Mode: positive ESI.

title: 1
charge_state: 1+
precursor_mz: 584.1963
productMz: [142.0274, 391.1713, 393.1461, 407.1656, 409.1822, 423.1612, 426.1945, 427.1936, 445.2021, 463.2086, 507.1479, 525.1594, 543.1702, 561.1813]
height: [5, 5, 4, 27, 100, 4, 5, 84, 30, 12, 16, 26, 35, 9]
Unassigned. Eluted at 318 s.

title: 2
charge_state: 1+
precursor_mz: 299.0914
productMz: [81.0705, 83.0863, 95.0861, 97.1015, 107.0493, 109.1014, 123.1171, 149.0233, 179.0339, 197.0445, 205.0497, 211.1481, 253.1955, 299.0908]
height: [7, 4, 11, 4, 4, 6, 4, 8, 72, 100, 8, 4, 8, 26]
Best ion formula, uncertain: C17H15O5+. (p = 0.51). Eluted at 341 s.
Peak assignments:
  81.0705 C6H9+
  107.0493 C7H7O+ (loss of C10H8O4)
  149.0233 C8H5O3+ (loss of C9H10O2)
  179.0339 C9H7O4+ (loss of C8H8O)
  197.0445 C9H9O5+ (loss of C8H6)
  205.0497 C11H9O4+ (loss of C6H6O)
  299.0908 precursor

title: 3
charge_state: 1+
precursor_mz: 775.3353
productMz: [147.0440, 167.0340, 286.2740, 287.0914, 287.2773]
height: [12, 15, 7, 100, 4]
Not annotated. Eluted at 314 s.

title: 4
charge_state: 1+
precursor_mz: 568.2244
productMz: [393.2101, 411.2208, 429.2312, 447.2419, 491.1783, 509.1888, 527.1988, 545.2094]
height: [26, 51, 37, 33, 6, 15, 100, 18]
No confident match or formula. Eluted at 315 s.

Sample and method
Species: Mus musculus
Acquired on: Q Exactive
Preparation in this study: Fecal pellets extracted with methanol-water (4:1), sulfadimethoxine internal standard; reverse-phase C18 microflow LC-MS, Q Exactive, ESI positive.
Health: healthy
Extract: methanol-water (4:1)
Material: feces
Time: day 54
Method: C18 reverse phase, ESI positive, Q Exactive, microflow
Treatment: iron-deficient diet
Title: 09182020 Mouse diet study microflow
Keywords: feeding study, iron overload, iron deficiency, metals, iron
